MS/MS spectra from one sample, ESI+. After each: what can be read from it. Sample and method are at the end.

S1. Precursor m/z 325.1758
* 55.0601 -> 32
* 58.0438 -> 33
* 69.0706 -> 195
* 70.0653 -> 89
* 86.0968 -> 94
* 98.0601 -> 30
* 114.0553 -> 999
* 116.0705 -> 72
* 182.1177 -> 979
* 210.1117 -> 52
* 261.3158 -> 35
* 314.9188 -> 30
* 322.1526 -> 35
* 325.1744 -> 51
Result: Composition C16H25N2O5+; not identified further. Another ion of the same compound would help confirm this. Retention time: 3.2 min.
Peaks:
325.1744 = C16H25N2O5+ (precursor)
182.1177 = C10H16NO2+
116.0705 = C5H10NO2+
114.0553 = C5H8NO2+
86.0968 = C5H12N+
70.0653 = C4H8N+
69.0706 = C5H9+

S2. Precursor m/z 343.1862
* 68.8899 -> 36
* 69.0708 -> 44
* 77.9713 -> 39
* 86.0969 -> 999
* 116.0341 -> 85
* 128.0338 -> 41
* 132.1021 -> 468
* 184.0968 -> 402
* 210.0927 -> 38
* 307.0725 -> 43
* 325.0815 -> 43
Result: Ion C16H27N2O6+, likely [M+H]+ of C16H26N2O6; structure open. Likely class: Carboxylic acids and derivatives. Retention time: 3.2 min.
Peaks:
184.0968 = C9H14NO3+
132.1021 = C6H14NO2+
128.0338 = C5H6NO3+
116.0341 = C4H6NO3+
86.0969 = C5H12N+
69.0708 = C5H9+

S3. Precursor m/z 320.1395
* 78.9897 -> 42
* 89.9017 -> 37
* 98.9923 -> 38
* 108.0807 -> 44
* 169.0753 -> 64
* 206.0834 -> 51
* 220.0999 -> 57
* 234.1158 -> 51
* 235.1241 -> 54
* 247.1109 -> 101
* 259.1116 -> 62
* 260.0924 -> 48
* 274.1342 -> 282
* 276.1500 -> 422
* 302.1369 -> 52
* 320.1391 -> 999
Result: Ion C19H18N3O2+, likely [M+H]+ of C19H17N3O2; structure open. Retention time: 3.3 min.
Peaks:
320.1391 = C19H18N3O2+ (precursor)
276.1500 = C18H18N3+
274.1342 = C18H16N3+
247.1109 = C16H13N3+•
235.1241 = C16H15N2+
234.1158 = C16H14N2+•
220.0999 = C15H12N2+•
206.0834 = C14H10N2+•
108.0807 = C7H10N+

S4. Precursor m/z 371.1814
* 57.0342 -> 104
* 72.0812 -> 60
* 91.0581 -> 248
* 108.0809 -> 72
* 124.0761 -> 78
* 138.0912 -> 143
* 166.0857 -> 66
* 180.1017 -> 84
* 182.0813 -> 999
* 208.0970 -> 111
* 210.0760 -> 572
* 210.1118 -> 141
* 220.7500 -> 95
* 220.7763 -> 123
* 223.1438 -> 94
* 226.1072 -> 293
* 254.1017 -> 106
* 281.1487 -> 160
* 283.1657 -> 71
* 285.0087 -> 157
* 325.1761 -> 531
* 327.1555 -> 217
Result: Ion C17H27N2O7+, likely [M+H]+ of C17H26N2O7; structure open. Retention time: 3.3 min.
Peaks:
327.1555 = C15H23N2O6+
325.1761 = C16H25N2O5+
283.1657 = C14H23N2O4+
254.1017 = C12H16NO5+
226.1072 = C11H16NO4+
223.1438 = C12H19N2O2+
210.0760 = C10H12NO4+
208.0970 = C11H14NO3+
182.0813 = C9H12NO3+
180.1017 = C10H14NO2+
166.0857 = C9H12NO2+
138.0912 = C8H12NO+
124.0761 = C7H10NO+
108.0809 = C7H10N+
72.0812 = C4H10N+
57.0342 = C3H5O+

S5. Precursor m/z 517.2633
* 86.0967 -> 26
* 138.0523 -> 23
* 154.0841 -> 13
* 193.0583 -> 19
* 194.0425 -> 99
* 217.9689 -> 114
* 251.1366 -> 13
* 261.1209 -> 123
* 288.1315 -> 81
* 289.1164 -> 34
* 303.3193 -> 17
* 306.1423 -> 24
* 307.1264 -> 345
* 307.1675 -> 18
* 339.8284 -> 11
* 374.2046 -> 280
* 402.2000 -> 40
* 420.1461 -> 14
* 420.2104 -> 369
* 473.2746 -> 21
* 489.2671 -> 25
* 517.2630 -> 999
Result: Ion C24H38N4NaO7+, likely [M+Na]+ of C24H38N4O7; structure open. Retention time: 3.4 min.
Peaks:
517.2630 = C24H38N4NaO7+ (precursor)
473.2746 = C23H38N4NaO5+
420.2104 = C19H31N3NaO6+
402.2000 = C19H29N3NaO5+
374.2046 = C17H30N2O7+•
307.1675 = C19H24NaO2+
307.1264 = C13H20N2NaO5+
306.1423 = C13H21N3NaO4+
289.1164 = C13H18N2NaO4+
288.1315 = C13H19N3NaO3+
261.1209 = C12H18N2NaO3+
194.0425 = C7H9NNaO4+
193.0583 = C7H10N2NaO3+
138.0523 = C5H9NNaO2+
86.0967 = C5H12N+

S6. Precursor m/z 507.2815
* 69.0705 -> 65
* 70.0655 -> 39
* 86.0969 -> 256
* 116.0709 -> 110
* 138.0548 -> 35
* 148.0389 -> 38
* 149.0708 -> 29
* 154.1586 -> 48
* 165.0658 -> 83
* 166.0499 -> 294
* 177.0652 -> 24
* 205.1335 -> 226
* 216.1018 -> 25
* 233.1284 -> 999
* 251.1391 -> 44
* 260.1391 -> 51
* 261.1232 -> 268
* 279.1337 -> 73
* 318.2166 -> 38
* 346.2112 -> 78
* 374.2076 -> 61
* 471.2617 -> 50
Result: Composition C25H39N4O7+; not identified further. Another ion of the same compound would help confirm this. Retention time: 3.5 min.
Peaks:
471.2617 = C25H35N4O5+
374.2076 = C20H28N3O4+
279.1337 = C14H19N2O4+
261.1232 = C14H17N2O3+
260.1391 = C14H18N3O2+
251.1391 = C13H19N2O3+
233.1284 = C13H17N2O2+
205.1335 = C12H17N2O+
166.0499 = C8H8NO3+
165.0658 = C8H9N2O2+
154.1586 = C10H20N+
116.0709 = C5H10NO2+
86.0969 = C5H12N+
69.0705 = C5H9+

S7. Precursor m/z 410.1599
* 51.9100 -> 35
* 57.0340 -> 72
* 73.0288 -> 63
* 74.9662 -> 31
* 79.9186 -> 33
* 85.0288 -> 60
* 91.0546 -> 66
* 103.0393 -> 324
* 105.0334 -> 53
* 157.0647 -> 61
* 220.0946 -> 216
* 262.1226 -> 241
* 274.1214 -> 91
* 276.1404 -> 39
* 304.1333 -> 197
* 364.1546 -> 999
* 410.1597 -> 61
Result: Best ion formula, uncertain: C23H24NO6+. Retention time: 3.6 min.
Peaks:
410.1597 = C23H24NO6+ (precursor)
364.1546 = C22H22NO4+
304.1333 = C20H18NO2+
262.1226 = C18H16NO+
157.0647 = C11H9O+
105.0334 = C7H5O+
103.0393 = C4H7O3+
91.0546 = C7H7+
85.0288 = C4H5O2+
73.0288 = C3H5O2+
57.0340 = C3H5O+

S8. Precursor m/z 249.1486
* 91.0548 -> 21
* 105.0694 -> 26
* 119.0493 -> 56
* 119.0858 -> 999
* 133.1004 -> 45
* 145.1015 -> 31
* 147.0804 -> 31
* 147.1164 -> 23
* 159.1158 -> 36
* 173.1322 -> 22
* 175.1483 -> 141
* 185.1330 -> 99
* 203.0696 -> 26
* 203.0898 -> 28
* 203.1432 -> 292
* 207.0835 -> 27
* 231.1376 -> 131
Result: Ion C15H21O3+, likely [M+H]+ of C15H20O3; structure open. Retention time: 3.6 min.
Peaks:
231.1376 = C15H19O2+
203.1432 = C14H19O+
185.1330 = C14H17+
175.1483 = C13H19+
119.0858 = C9H11+
119.0493 = C8H7O+

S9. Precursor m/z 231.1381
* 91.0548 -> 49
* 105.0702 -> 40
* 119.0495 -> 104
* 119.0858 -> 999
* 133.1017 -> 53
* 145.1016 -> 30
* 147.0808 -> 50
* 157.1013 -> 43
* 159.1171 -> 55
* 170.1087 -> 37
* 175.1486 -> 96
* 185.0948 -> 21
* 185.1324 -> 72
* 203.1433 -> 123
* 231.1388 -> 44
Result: Composition C15H19O2+; not identified further. Retention time: 3.6 min.
Peaks:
231.1388 = C15H19O2+ (precursor)
203.1433 = C14H19O+
185.1324 = C14H17+
175.1486 = C13H19+
159.1171 = C12H15+
157.1013 = C12H13+
147.0808 = C10H11O+
133.1017 = C10H13+
119.0858 = C9H11+
119.0495 = C8H7O+
105.0702 = C8H9+
91.0548 = C7H7+

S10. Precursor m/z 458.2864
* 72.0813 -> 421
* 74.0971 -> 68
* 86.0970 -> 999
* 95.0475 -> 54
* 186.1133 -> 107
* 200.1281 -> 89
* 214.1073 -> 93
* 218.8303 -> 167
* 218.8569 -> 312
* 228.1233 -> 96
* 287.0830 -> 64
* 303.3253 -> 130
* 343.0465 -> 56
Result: Ion C22H40N3O7+, likely [M+H]+ of C22H39N3O7; structure open. Likely class: Carboxylic acids and derivatives. Retention time: 3.6 min.
Peaks:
228.1233 = C11H18NO4+
214.1073 = C10H16NO4+
200.1281 = C10H18NO3+
186.1133 = C9H16NO3+
86.0970 = C5H12N+
74.0971 = C4H12N+
72.0813 = C4H10N+

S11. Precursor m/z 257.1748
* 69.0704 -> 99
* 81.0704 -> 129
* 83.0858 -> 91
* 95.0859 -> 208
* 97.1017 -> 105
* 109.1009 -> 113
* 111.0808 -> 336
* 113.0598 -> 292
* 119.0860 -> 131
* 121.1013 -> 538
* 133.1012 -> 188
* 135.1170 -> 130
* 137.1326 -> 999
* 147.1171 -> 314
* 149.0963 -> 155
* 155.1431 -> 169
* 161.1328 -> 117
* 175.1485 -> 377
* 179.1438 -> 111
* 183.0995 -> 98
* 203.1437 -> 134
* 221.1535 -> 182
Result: Composition C14H25O4+; not identified further. Retention time: 3.7 min.
Peaks:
221.1535 = C14H21O2+
203.1437 = C14H19O+
179.1438 = C12H19O+
175.1485 = C13H19+
161.1328 = C12H17+
155.1431 = C10H19O+
147.1171 = C11H15+
137.1326 = C10H17+
135.1170 = C10H15+
133.1012 = C10H13+
121.1013 = C9H13+
119.0860 = C9H11+
113.0598 = C6H9O2+
111.0808 = C7H11O+
109.1009 = C8H13+
97.1017 = C7H13+
95.0859 = C7H11+
83.0858 = C6H11+
81.0704 = C6H9+
69.0704 = C5H9+

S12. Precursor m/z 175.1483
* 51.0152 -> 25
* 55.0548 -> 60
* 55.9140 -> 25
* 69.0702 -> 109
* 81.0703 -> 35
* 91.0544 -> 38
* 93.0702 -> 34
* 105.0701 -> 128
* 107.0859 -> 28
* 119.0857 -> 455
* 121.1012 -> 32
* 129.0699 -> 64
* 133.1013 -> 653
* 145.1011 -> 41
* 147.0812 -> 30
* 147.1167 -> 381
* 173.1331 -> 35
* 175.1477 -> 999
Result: Composition C13H19+; not identified further. Retention time: 3.7 min.
Peaks:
175.1477 = C13H19+ (precursor)
147.1167 = C11H15+
145.1011 = C11H13+
133.1013 = C10H13+
121.1012 = C9H13+
119.0857 = C9H11+
107.0859 = C8H11+
105.0701 = C8H9+
93.0702 = C7H9+
91.0544 = C7H7+
81.0703 = C6H9+
69.0702 = C5H9+
55.0548 = C4H7+

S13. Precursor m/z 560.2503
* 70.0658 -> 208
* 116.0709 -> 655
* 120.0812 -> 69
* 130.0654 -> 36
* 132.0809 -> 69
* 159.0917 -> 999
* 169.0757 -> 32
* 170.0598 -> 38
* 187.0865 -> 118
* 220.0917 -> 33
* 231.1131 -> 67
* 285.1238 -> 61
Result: Composition C30H34N5O6+; not identified further. Retention time: 3.7 min.
Peaks:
285.1238 = C16H17N2O3+
231.1131 = C13H15N2O2+
187.0865 = C11H11N2O+
159.0917 = C10H11N2+
132.0809 = C9H10N+
120.0812 = C8H10N+
116.0709 = C5H10NO2+
70.0658 = C4H8N+

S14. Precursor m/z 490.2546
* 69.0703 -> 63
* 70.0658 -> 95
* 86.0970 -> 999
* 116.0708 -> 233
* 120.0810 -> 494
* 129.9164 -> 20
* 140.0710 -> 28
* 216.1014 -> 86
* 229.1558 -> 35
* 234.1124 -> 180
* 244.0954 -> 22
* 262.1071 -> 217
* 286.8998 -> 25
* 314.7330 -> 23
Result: Composition C25H36N3O7+; not identified further. Retention time: 3.7 min.
Peaks:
262.1071 = C14H16NO4+
234.1124 = C13H16NO3+
216.1014 = C13H14NO2+
120.0810 = C8H10N+
116.0708 = C5H10NO2+
86.0970 = C5H12N+
70.0658 = C4H8N+
69.0703 = C5H9+

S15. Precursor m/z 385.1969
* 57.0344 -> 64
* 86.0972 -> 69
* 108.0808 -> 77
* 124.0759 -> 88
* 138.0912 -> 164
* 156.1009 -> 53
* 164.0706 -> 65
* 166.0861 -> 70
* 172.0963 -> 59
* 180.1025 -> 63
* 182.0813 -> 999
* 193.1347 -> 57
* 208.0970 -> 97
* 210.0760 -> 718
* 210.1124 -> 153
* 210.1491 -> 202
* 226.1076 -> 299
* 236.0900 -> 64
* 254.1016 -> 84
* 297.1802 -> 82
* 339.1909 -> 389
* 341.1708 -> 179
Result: Ion C18H29N2O7+, likely [M+H]+ of C18H28N2O7; structure open. Likely class: Carboxylic acids and derivatives. Retention time: 3.8 min.
Peaks:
341.1708 = C16H25N2O6+
226.1076 = C11H16NO4+
210.1491 = C12H20NO2+
210.1124 = C11H16NO3+
210.0760 = C10H12NO4+
208.0970 = C11H14NO3+
193.1347 = C11H17N2O+
182.0813 = C9H12NO3+
180.1025 = C10H14NO2+
172.0963 = C8H14NO3+
166.0861 = C9H12NO2+
164.0706 = C9H10NO2+
138.0912 = C8H12NO+
124.0759 = C7H10NO+
108.0808 = C7H10N+
86.0972 = C5H12N+
57.0344 = C3H5O+

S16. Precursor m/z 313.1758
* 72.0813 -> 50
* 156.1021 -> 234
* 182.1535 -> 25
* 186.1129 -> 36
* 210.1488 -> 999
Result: Best ion formula, uncertain: C15H25N2O5+. Another ion of the same compound would help confirm this. Retention time: 3.8 min.
Peaks:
210.1488 = C12H20NO2+
156.1021 = C8H14NO2+
72.0813 = C4H10N+

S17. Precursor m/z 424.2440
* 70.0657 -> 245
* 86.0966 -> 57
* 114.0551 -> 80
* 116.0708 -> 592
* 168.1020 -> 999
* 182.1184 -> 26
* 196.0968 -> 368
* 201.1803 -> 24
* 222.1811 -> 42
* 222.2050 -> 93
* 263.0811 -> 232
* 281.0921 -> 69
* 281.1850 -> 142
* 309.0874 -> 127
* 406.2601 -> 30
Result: Ion C21H34N3O6+, likely [M+H]+ of C21H33N3O6; structure open. Retention time: 3.8 min.
Peaks:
222.1811 = C9H24N3O3+
196.0968 = C10H14NO3+
168.1020 = C9H14NO2+
116.0708 = C5H10NO2+
114.0551 = C5H8NO2+
86.0966 = C5H12N+
70.0657 = C4H8N+

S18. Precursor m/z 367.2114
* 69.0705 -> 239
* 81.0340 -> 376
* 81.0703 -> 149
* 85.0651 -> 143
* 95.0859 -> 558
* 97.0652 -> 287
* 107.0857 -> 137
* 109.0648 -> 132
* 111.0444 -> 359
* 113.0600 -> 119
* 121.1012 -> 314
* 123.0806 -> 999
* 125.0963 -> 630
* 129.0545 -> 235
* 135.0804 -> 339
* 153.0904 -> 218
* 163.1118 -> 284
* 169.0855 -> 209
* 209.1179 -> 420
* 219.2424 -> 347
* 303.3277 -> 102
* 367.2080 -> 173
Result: Composition C20H31O6+; not identified further. Retention time: 3.9 min.
Peaks:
367.2080 = C20H31O6+ (precursor)
209.1179 = C12H17O3+
169.0855 = C9H13O3+
163.1118 = C11H15O+
153.0904 = C9H13O2+
135.0804 = C9H11O+
129.0545 = C6H9O3+
125.0963 = C8H13O+
123.0806 = C8H11O+
121.1012 = C9H13+
113.0600 = C6H9O2+
111.0444 = C6H7O2+
109.0648 = C7H9O+
107.0857 = C8H11+
97.0652 = C6H9O+
95.0859 = C7H11+
85.0651 = C5H9O+
81.0703 = C6H9+
81.0340 = C5H5O+
69.0705 = C5H9+
Possible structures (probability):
Botcinin E, CCCCC(O)C=CC(=O)OC1C(C)OC2(C)C(O)C(C)C(=O)OC2C1C as [M+H-H2O]+ 0.09
CCCCC(O)C=CC(=O)OC1C(C)OC2(CO)CC(C)C(=O)OC2C1C as [M+H-H2O]+ 0.09
CCCC=CC=CC(=O)OC1C(C)OC2(C)C(O)C(C)C(=O)OC2C1C as [M+H]+ (in silico) 0.08
Botcinins D, CCCCC(O)C=CC(=O)OC1C(C)OC2(C)C=C(C)C(=O)OC2C1C as [M+H]+ 0.04
other 0.70

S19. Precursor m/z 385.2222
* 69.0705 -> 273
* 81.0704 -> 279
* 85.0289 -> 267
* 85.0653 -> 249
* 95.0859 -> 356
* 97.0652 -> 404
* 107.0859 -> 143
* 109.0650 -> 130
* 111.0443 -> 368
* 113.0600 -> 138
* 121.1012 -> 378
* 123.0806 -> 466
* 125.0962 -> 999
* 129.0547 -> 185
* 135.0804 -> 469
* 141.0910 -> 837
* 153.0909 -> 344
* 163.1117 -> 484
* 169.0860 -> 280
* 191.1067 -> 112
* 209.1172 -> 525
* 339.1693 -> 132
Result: Ion C20H33O7+, likely [M+H]+ of C20H32O7; structure open. Retention time: 3.9 min.
Peaks:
209.1172 = C12H17O3+
191.1067 = C12H15O2+
169.0860 = C9H13O3+
163.1117 = C11H15O+
153.0909 = C9H13O2+
141.0910 = C8H13O2+
135.0804 = C9H11O+
129.0547 = C6H9O3+
125.0962 = C8H13O+
123.0806 = C8H11O+
121.1012 = C9H13+
113.0600 = C6H9O2+
111.0443 = C6H7O2+
109.0650 = C7H9O+
107.0859 = C8H11+
97.0652 = C6H9O+
95.0859 = C7H11+
85.0653 = C5H9O+
85.0289 = C4H5O2+
81.0704 = C6H9+
69.0705 = C5H9+
Possible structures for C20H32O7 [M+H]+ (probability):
CCCCC(O)C=CC(=O)OC1C(C)OC2(CO)CC(C)C(=O)OC2C1C 0.11
Botcinin E, CCCCC(O)C=CC(=O)OC1C(C)OC2(C)C(O)C(C)C(=O)OC2C1C 0.07
other 0.82

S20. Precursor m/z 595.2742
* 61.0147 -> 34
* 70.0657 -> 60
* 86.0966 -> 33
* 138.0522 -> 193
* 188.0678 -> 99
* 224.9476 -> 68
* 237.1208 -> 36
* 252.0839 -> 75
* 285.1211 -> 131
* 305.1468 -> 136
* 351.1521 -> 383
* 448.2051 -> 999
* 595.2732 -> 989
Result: Ion C29H40N4NaO8+, likely [M+Na]+ of C29H40N4O8; structure open. Likely class: Carboxylic acids and derivatives. Retention time: 3.9 min.
Peaks:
595.2732 = C29H40N4NaO8+ (precursor)
448.2051 = C20H31N3NaO7+
351.1521 = C12H23N4O8+
285.1211 = C14H18N2NaO3+
138.0522 = C5H9NNaO2+
70.0657 = C4H8N+

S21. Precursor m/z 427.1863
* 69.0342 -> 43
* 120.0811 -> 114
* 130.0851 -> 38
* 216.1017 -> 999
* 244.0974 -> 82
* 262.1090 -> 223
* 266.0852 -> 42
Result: Ion C23H27N2O6+, likely [M+H]+ of C23H26N2O6; structure open. Retention time: 4.0 min.
Peaks:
244.0974 = C14H14NO3+
216.1017 = C13H14NO2+
120.0811 = C8H10N+
69.0342 = C4H5O+
Possible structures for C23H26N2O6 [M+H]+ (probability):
O=C(CCCC(=O)NC(Cc1ccccc1)C(=O)O)NC(Cc1ccccc1)C(=O)O (in silico) 0.12
other 0.88

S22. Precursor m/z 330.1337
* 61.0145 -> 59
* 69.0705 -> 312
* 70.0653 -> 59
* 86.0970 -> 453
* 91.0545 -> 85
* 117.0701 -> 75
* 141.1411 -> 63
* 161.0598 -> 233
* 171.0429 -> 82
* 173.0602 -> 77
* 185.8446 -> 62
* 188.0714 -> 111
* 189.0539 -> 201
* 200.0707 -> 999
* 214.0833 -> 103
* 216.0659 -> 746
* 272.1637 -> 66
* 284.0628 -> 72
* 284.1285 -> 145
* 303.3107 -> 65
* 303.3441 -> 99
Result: Composition C18H20NO5+; not identified further. Retention time: 4.1 min.
Peaks:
284.1285 = C17H18NO3+
216.0659 = C12H10NO3+
214.0833 = C10H14O5+•
200.0707 = C12H10NO2+
188.0714 = C11H10NO2+
173.0602 = C11H9O2+
161.0598 = C10H9O2+
117.0701 = C9H9+
91.0545 = C7H7+
86.0970 = C5H12N+
70.0653 = C4H8N+
69.0705 = C5H9+

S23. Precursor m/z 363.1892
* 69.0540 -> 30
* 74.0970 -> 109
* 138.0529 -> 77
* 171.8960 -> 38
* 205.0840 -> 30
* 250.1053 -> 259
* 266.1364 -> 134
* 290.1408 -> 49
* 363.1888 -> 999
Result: Ion C17H28N2NaO5+, likely [M+Na]+ of C17H28N2O5; structure open. Retention time: 4.4 min.
Peaks:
363.1888 = C17H28N2NaO5+ (precursor)
266.1364 = C12H21NNaO4+
250.1053 = C11H17NNaO4+
205.0840 = C10H14NaO3+
138.0529 = C5H9NNaO2+
74.0970 = C4H12N+

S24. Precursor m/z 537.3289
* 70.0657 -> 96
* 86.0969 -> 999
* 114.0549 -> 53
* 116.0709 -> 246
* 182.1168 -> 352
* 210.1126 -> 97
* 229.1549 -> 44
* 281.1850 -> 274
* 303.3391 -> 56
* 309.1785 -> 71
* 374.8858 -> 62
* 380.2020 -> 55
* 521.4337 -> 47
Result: Ion C27H45N4O7+, likely [M+H]+ of C27H44N4O7; structure open. Likely class: Carboxylic acids and derivatives. Retention time: 4.5 min.
Peaks:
229.1549 = C11H21N2O3+
210.1126 = C11H16NO3+
182.1168 = C8H14N4O+•
116.0709 = C5H10NO2+
114.0549 = C5H8NO2+
86.0969 = C5H12N+
70.0657 = C4H8N+

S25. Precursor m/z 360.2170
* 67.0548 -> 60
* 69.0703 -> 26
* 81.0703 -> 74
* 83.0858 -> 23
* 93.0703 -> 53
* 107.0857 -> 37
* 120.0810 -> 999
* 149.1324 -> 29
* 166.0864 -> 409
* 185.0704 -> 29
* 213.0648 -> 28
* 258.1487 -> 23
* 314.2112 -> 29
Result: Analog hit: FA 10:1 amide of phenylalanine | [M+H]+ | delta +42.0106 | +C2H2O. That gives C21H29NO4 ([M+H]+). Retention time: 4.5 min.
Peaks:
314.2112 = C20H28NO2+
166.0864 = C9H12NO2+
120.0810 = C8H10N+
107.0857 = C8H11+
93.0703 = C7H9+
83.0858 = C6H11+
81.0703 = C6H9+
69.0703 = C5H9+
67.0548 = C5H7+

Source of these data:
Organisms in the study include: Botrytis cinerea, Bacillus subtilis
MS platform: Q Exactive HF
Sample: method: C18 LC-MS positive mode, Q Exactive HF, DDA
Project: Botrytis-Bacillus - Interaction
Repository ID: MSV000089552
